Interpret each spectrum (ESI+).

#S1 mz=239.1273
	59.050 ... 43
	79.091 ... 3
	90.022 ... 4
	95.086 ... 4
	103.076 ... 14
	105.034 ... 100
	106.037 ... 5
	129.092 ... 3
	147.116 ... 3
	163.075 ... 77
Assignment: Ion C13H19O4+, likely [M+H]+ of C13H18O4; structure open. It comes off at 567 s.
Peak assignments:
- 59.050 C3H7O+
- 95.086 C7H11+
- 103.076 C5H11O2+
- 105.034 C7H5O+
- 163.075 C10H11O2+ (loss of C3H8O2)
Possible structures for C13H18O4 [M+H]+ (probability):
- 2-[2-(2-methoxyethoxy)ethoxy]-1-phenylethanone, COCCOCCOCC(=O)c1ccccc1 (0.14)
- 1-(2-hydroxypropoxy)propan-2-yl benzoate, CC(O)COCC(C)OC(=O)c1ccccc1 (0.09)
- something else (0.77)

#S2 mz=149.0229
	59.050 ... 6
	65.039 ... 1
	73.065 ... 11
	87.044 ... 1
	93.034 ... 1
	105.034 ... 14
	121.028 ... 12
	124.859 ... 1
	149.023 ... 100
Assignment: The ion is C8H5O3+. It comes off at 568 s.
Peak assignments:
- 65.039 C5H5+ (loss of C3O3)
- 93.034 C6H5O+ (loss of C2O2)
- 105.034 C7H5O+ (loss of CO2)
- 121.028 C7H5O2+ (loss of CO)
- 149.023 C8H5O3+ (precursor)

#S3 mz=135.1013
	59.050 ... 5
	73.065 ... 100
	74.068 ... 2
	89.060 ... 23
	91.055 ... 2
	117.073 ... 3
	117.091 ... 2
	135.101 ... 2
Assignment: The ion is C6H15O3+. It comes off at 571 s.
Peak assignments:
- 59.050 C3H7O+ (loss of C3H8O2)
- 73.065 C4H9O+ (loss of C2H6O2)
- 89.060 C4H9O2+ (loss of C2H6O)
- 135.101 C6H15O3+ (precursor)

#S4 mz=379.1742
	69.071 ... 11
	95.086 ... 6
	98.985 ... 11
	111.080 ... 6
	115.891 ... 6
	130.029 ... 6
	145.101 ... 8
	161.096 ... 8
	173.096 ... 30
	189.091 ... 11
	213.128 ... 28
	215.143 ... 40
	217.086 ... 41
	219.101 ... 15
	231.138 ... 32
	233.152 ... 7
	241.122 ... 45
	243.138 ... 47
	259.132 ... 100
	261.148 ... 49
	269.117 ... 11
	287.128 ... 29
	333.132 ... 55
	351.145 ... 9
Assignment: Ion C20H27O7+, likely [M+H]+ of C20H26O7; structure open. It comes off at 571 s.
Peak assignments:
- 69.071 C5H9+
- 95.086 C7H11+
- 111.080 C7H11O+
- 145.101 C11H13+
- 161.096 C11H13O+
- 173.096 C12H13O+
- 189.091 C12H13O2+
- 213.128 C15H17O+
- 215.143 C15H19O+
- 217.086 C13H13O3+
- 219.101 C13H15O3+
- 231.138 C15H19O2+
- 241.122 C16H17O2+
- 243.138 C16H19O2+
- 259.132 C16H19O3+
- 261.148 C16H21O3+
- 269.117 C17H17O3+
- 287.128 C17H19O4+ (loss of C3H8O3)
- 351.145 C18H23O7+ (loss of C2H4)

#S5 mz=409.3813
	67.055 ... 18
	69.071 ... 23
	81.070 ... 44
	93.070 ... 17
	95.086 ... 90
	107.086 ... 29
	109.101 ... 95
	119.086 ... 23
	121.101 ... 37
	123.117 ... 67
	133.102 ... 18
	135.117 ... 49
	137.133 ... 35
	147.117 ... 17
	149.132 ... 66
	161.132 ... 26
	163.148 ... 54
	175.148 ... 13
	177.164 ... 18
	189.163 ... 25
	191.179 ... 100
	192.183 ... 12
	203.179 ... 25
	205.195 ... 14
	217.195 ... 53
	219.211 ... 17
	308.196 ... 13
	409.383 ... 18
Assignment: The ion is C30H49+. It comes off at 572 s.
Peak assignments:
- 67.055 C5H7+
- 69.071 C5H9+
- 81.070 C6H9+
- 93.070 C7H9+
- 95.086 C7H11+
- 107.086 C8H11+
- 109.101 C8H13+
- 119.086 C9H11+
- 121.101 C9H13+
- 123.117 C9H15+
- 133.102 C10H13+
- 135.117 C10H15+
- 137.133 C10H17+
- 147.117 C11H15+
- 149.132 C11H17+
- 161.132 C12H17+
- 163.148 C12H19+
- 175.148 C13H19+
- 177.164 C13H21+
- 189.163 C14H21+
- 191.179 C14H23+
- 203.179 C15H23+
- 205.195 C15H25+
- 217.195 C16H25+
- 219.211 C16H27+
- 409.383 C30H49+ (precursor)

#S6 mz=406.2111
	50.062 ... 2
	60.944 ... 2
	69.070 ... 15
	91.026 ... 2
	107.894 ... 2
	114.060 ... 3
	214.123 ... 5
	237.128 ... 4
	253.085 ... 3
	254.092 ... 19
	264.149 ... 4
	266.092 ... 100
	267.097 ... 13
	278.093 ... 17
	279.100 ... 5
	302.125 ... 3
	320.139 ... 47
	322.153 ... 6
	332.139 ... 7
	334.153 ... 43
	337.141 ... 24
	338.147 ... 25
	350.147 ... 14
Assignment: Ion C24H28N3O3+, likely [M+H]+ of C24H27N3O3; structure open. Likely class: Indoles and derivatives. It comes off at 572 s.
Peak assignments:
- 69.070 C5H9+
- 214.123 C14H16NO+
- 254.092 C14H12N3O2+
- 266.092 C15H12N3O2+
- 278.093 C16H12N3O2+
- 320.139 C19H18N3O2+ (loss of C5H10O)
- 332.139 C20H18N3O2+ (loss of C4H10O)
- 337.141 C19H19N3O3+•
Possible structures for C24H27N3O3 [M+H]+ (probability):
- C=CC(C)(C)c1[nH]c2ccc(CC3OC3(C)C)cc2c1C=c1[nH]c(=O)c(=C)[nH]c1=O (0.08)
- C=CC(C)(C)c1[nH]c2ccc(CC(O)C(=C)C)cc2c1C=c1[nH]c(=O)c(=C)[nH]c1=O (in silico) (0.04)
- something else (0.88)

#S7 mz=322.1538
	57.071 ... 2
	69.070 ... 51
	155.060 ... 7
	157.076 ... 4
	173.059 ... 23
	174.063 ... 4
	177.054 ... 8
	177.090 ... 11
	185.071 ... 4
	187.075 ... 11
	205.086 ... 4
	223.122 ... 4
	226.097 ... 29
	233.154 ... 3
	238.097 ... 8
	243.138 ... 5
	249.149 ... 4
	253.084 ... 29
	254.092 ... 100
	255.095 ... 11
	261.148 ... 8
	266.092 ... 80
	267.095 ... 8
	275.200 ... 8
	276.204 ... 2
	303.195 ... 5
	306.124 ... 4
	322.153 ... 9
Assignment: The ion is C19H20N3O2+. Likely class: Indoles and derivatives. It comes off at 572 s.
Peak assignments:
- 69.070 C5H9+
- 155.060 C10H7N2+
- 157.076 C10H9N2+
- 173.059 C11H9O2+
- 177.090 C11H13O2+
- 187.075 C12H11O2+
- 223.122 C15H15N2+ (loss of C4H5NO2)
- 226.097 C13H12N3O+ (loss of C6H8O)
- 238.097 C14H12N3O+ (loss of C5H8O)
- 253.084 C14H11N3O2+•
- 254.092 C14H12N3O2+ (loss of C5H8)
- 266.092 C15H12N3O2+ (loss of C4H8)
- 322.153 C19H20N3O2+ (precursor)

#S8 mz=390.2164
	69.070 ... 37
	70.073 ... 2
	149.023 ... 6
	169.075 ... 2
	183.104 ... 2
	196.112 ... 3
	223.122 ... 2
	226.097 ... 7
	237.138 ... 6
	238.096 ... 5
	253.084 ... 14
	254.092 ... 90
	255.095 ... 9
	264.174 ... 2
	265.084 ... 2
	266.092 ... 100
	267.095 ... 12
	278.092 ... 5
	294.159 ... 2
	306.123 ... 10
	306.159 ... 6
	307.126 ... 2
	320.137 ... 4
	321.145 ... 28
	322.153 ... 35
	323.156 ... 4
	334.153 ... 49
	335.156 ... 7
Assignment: Ion C24H28N3O2+, likely [M+H]+ of C24H27N3O2; structure open. It comes off at 574 s.
Peak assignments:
- 69.070 C5H9+
- 226.097 C13H12N3O+
- 237.138 C16H17N2+
- 238.096 C14H12N3O+
- 253.084 C14H11N3O2+•
- 254.092 C14H12N3O2+
- 266.092 C15H12N3O2+
- 278.092 C16H12N3O2+
- 306.123 C18H16N3O2+ (loss of C6H12)
- 306.159 C19H20N3O+ (loss of C5H8O)
Possible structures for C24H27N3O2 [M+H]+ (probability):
- C=CC(C)(C)c1[nH]c2ccc(CC=C(C)C)cc2c1C=c1nc(O)c(=C)[nH]c1=O (0.08)
- C=CC(C)(C)c1[nH]c2c(CC=C(C)C)cccc2c1C=c1nc(O)c(=C)[nH]c1=O (0.06)
- C=CC(C)(C)c1[nH]c2cc(CC=C(C)C)ccc2c1C=c1nc(O)c(=C)nc1O (0.06)
- something else (0.80)

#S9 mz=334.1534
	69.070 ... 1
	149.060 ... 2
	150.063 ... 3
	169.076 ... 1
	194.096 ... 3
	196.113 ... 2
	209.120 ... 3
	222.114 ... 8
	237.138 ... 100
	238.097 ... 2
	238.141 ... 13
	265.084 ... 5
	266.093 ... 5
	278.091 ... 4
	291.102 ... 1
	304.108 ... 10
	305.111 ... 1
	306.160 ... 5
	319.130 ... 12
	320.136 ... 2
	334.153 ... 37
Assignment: The ion is C20H20N3O2+. Possibly formed in the source. It comes off at 574 s.
Peak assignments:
- 237.138 C16H17N2+ (loss of C4H3NO2)
- 266.093 C15H12N3O2+ (loss of C5H8)
- 304.108 C18H14N3O2+ (loss of C2H6)
- 306.160 C19H20N3O+ (loss of CO)
- 319.130 C19H17N3O2+•
- 334.153 C20H20N3O2+ (precursor)

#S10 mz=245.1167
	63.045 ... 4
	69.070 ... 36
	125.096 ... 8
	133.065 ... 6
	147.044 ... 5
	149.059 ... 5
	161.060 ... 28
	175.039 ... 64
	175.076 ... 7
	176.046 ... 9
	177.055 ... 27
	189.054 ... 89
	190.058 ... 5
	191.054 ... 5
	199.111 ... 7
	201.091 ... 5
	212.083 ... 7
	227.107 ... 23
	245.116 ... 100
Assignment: The ion is C15H17O3+. Possibly formed in the source. It comes off at 576 s.
Peak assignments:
- 69.070 C5H9+
- 125.096 C8H13O+
- 133.065 C9H9O+
- 147.044 C9H7O2+ (loss of C6H10O)
- 149.059 C9H9O2+ (loss of C6H8O)
- 161.060 C10H9O2+ (loss of C5H8O)
- 175.039 C10H7O3+ (loss of C5H10)
- 175.076 C11H11O2+ (loss of C4H6O)
- 177.055 C10H9O3+ (loss of C5H8)
- 189.054 C11H9O3+ (loss of C4H8)
- 199.111 C14H15O+ (loss of CH2O2)
- 201.091 C13H13O2+ (loss of C2H4O)
- 227.107 C15H15O2+ (loss of H2O)
- 245.116 C15H17O3+ (precursor)

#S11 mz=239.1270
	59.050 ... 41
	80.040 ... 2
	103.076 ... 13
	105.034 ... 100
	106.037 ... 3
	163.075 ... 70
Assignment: Ion C13H19O4+, likely [M+H]+ of C13H18O4; structure open. It comes off at 578 s.
Peak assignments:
- 59.050 C3H7O+
- 103.076 C5H11O2+
- 105.034 C7H5O+
- 163.075 C10H11O2+ (loss of C3H8O2)
Possible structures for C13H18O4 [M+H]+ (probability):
- 2-[2-(2-methoxyethoxy)ethoxy]-1-phenylethanone, COCCOCCOCC(=O)c1ccccc1 (0.14)
- 1-(2-hydroxypropoxy)propan-2-yl benzoate, CC(O)COCC(C)OC(=O)c1ccccc1 (0.09)
- something else (0.77)

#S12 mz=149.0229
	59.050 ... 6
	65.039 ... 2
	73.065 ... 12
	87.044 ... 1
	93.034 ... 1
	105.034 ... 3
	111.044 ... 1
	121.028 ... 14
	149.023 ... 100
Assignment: The ion is C8H5O3+. Possibly formed in the source. It comes off at 579 s.
Peak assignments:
- 65.039 C5H5+ (loss of C3O3)
- 93.034 C6H5O+ (loss of C2O2)
- 105.034 C7H5O+ (loss of CO2)
- 121.028 C7H5O2+ (loss of CO)
- 149.023 C8H5O3+ (precursor)

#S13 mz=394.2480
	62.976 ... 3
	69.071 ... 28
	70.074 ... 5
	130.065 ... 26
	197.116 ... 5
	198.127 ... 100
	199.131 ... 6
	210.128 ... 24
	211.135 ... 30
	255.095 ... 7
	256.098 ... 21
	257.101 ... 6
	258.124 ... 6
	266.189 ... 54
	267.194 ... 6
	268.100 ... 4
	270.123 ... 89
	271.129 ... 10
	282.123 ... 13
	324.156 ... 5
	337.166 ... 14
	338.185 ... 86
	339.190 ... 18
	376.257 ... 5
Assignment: Ion C24H32N3O2+, likely [M+H]+ of C24H31N3O2; structure open. It comes off at 580 s.
Peak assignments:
- 69.071 C5H9+
- 130.065 C9H8N+
- 198.127 C14H16N+
- 210.128 C15H16N+
- 211.135 C15H17N+•
- 258.124 C14H16N3O2+
- 266.189 C19H24N+
- 270.123 C15H16N3O2+
- 282.123 C16H16N3O2+
- 338.185 C20H24N3O2+ (loss of C4H8)
Possible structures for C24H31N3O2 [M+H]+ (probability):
- tardioxopiperazine A, C=CC(C)(C)c1[nH]c2ccc(CC=C(C)C)cc2c1CC1N=C(O)C(C)N=C1O (0.24)
- C=CC(C)(C)c1[nH]c2c(CC=C(C)C)cccc2c1CC1NC(=O)C(C)NC1=O (0.20)
- CC(C)=CCC12CC3C(=O)NC(C)C(=O)N3C1(CC=C(C)C)Nc1ccccc12 (0.05)
- CC(C)=CCN1c2ccccc2C2(CC=C(C)C)CC3C(=O)NC(C)C(=O)N3C12 (0.04)
- something else (0.47)

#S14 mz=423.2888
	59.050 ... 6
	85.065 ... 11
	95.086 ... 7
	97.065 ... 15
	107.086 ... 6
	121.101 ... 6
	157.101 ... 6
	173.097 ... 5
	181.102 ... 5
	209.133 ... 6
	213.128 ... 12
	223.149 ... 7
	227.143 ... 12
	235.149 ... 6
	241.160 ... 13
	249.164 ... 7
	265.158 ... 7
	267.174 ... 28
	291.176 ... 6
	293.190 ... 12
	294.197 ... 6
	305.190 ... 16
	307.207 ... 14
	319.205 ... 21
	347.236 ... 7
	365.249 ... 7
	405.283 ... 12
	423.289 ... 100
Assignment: The ion is C28H39O3+. It comes off at 581 s.
Peak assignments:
- 59.050 C3H7O+
- 85.065 C5H9O+
- 95.086 C7H11+
- 97.065 C6H9O+
- 107.086 C8H11+
- 121.101 C9H13+
- 157.101 C12H13+
- 173.097 C12H13O+
- 181.102 C14H13+
- 209.133 C16H17+
- 213.128 C15H17O+
- 223.149 C17H19+
- 227.143 C16H19O+
- 235.149 C18H19+
- 241.160 C17H21O+
- 249.164 C19H21+
- 265.158 C19H21O+
- 267.174 C19H23O+
- 293.190 C21H25O+
- 294.197 C21H26O+•
- 305.190 C22H25O+
- 307.207 C22H27O+
- 319.205 C23H27O+
- 347.236 C25H31O+ (loss of C3H8O2)
- 365.249 C25H33O2+ (loss of C3H6O)
- 423.289 C28H39O3+ (precursor)

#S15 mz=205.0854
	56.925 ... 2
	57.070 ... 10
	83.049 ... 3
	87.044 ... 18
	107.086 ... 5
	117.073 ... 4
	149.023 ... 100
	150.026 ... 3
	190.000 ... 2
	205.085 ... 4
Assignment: The ion is C12H13O3+. It comes off at 581 s.
Peak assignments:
- 57.070 C4H9+
- 87.044 C4H7O2+
- 107.086 C8H11+ (loss of C4H2O3)
- 149.023 C8H5O3+ (loss of C4H8)
- 205.085 C12H13O3+ (precursor)

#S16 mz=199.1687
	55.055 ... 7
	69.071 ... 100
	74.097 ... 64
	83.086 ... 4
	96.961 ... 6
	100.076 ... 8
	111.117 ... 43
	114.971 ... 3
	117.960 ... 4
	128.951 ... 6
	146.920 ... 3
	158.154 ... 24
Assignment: Ion C12H23O2+, likely [M+H]+ of C12H22O2; structure open. It comes off at 582 s.
Peak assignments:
- 55.055 C4H7+
- 69.071 C5H9+
- 111.117 C8H15+ (loss of C4H8O2)

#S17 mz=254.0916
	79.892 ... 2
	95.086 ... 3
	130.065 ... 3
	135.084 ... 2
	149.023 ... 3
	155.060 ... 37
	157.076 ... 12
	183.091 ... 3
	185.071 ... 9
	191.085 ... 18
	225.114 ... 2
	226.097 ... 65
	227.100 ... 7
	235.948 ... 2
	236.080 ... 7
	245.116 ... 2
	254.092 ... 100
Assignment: Ion C14H12N3O2+, likely [M+H]+ of C14H11N3O2; structure open. It comes off at 586 s.
Peak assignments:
- 130.065 C9H8N+
- 155.060 C10H7N2+ (loss of C4H5NO2)
- 157.076 C10H9N2+ (loss of C4H3NO2)
- 183.091 C12H11N2+ (loss of C2HNO2)
- 185.071 C11H9N2O+ (loss of C3H3NO)
- 226.097 C13H12N3O+ (loss of CO)
- 254.092 C14H12N3O2+ (precursor)
Possible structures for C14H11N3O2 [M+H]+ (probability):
- Cc1nc(O)c(C=C2C=Nc3ccccc32)[nH]c1=O (in silico) (0.23)
- something else (0.77)

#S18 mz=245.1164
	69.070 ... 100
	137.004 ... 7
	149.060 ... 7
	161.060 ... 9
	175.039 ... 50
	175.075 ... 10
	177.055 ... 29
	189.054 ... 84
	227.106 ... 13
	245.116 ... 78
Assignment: The ion is C15H17O3+. It comes off at 587 s.
Peak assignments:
- 69.070 C5H9+
- 149.060 C9H9O2+ (loss of C6H8O)
- 161.060 C10H9O2+ (loss of C5H8O)
- 175.039 C10H7O3+ (loss of C5H10)
- 175.075 C11H11O2+ (loss of C4H6O)
- 177.055 C10H9O3+ (loss of C5H8)
- 189.054 C11H9O3+ (loss of C4H8)
- 227.106 C15H15O2+ (loss of H2O)
- 245.116 C15H17O3+ (precursor)

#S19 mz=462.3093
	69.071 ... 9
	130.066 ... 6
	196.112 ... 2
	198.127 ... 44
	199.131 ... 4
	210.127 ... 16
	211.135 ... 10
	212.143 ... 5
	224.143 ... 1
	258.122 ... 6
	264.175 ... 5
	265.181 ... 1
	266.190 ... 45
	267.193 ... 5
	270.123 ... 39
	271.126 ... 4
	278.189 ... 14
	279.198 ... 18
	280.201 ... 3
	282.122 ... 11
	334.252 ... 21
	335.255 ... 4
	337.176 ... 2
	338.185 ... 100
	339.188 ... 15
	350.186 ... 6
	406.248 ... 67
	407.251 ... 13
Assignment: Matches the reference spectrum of echinulin. Formula C29H39N3O2, ion [M+H]+, structure C=CC(C)(C)c1[nH]c2c(CC=C(C)C)cc(CC=C(C)C)cc2c1CC1NC(=O)C(C)NC1=O. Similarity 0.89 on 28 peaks. It comes off at 589 s.
Peak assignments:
- 130.066 C9H8N+ indolylmethyl (quinolinium)
- 196.112 C14H14N+
- 198.127 C14H16N+
- 210.127 C15H16N+
- 212.143 C15H18N+
- 224.143 C16H18N+
- 264.175 C19H22N+
- 266.190 C19H24N+
- 270.123 C15H16N3O2+
- 278.189 C20H24N+
- 279.198 C20H25N+•
- 334.252 C24H32N+
- 338.185 C20H24N3O2+
- 350.186 C21H24N3O2+
- 406.248 C25H32N3O2+ (loss of C4H8)

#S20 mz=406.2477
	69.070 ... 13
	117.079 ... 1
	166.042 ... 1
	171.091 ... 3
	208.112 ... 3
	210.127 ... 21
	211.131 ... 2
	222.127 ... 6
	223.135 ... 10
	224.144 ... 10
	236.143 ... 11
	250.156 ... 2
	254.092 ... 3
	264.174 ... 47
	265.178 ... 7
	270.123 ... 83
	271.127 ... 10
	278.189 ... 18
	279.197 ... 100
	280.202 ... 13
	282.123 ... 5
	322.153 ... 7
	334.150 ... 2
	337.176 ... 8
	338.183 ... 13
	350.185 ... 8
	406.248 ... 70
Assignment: Ion C25H32N3O2+, likely [M+H]+ of C25H31N3O2; structure open. It comes off at 589 s.
Peak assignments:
- 69.070 C5H9+
- 210.127 C15H16N+
- 224.144 C16H18N+
- 236.143 C17H18N+
- 264.174 C19H22N+
- 270.123 C15H16N3O2+
- 278.189 C20H24N+
- 279.197 C20H25N+•
- 282.123 C16H16N3O2+
- 322.153 C19H20N3O2+ (loss of C6H12)
- 350.185 C21H24N3O2+ (loss of C4H8)
- 406.248 C25H32N3O2+ (precursor)

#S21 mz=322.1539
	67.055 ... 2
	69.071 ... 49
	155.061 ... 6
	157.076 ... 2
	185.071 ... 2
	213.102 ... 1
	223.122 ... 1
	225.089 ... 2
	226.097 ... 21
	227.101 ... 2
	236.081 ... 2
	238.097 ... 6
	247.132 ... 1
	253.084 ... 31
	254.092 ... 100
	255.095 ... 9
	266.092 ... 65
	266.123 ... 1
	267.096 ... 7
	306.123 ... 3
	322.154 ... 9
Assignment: The ion is C19H20N3O2+. It comes off at 594 s.
Peak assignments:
- 69.071 C5H9+
- 155.061 C10H7N2+
- 226.097 C13H12N3O+ (loss of C6H8O)
- 238.097 C14H12N3O+ (loss of C5H8O)
- 253.084 C14H11N3O2+•
- 254.092 C14H12N3O2+ (loss of C5H8)
- 266.092 C15H12N3O2+ (loss of C4H8)
- 322.154 C19H20N3O2+ (precursor)

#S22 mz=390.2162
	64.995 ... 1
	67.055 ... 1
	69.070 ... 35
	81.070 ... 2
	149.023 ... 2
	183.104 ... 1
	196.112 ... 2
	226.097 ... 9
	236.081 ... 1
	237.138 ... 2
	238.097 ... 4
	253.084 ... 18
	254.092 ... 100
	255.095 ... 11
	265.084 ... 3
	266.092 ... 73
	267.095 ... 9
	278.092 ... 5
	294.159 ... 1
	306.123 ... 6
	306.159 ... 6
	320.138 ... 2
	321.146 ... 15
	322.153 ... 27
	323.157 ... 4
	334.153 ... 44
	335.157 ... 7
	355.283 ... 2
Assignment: Ion C24H28N3O2+, likely [M+H]+ of C24H27N3O2; structure open. Likely class: Indoles and derivatives. It comes off at 595 s.
Peak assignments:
- 69.070 C5H9+
- 226.097 C13H12N3O+
- 238.097 C14H12N3O+
- 253.084 C14H11N3O2+•
- 254.092 C14H12N3O2+
- 266.092 C15H12N3O2+
- 278.092 C16H12N3O2+
- 306.123 C18H16N3O2+ (loss of C6H12)
- 306.159 C19H20N3O+ (loss of C5H8O)
Possible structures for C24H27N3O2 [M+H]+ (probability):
- C=CC(C)(C)c1[nH]c2c(CC=C(C)C)cccc2c1C=c1nc(O)c(=C)[nH]c1=O (0.12)
- C=CC(C)(C)c1[nH]c2cc(CC=C(C)C)ccc2c1C=c1nc(O)c(=C)nc1O (0.10)
- C=CC(C)(C)c1[nH]c2ccc(CC=C(C)C)cc2c1C=c1nc(O)c(=C)[nH]c1=O (0.07)
- something else (0.71)

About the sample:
The study covers: Bacteria, Fungi
Acquired on: Q Exactive Plus
Material: building material coupon swab
Setting: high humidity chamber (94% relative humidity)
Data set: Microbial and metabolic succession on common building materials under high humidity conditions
Tags: metabolomics, built environment
Accession: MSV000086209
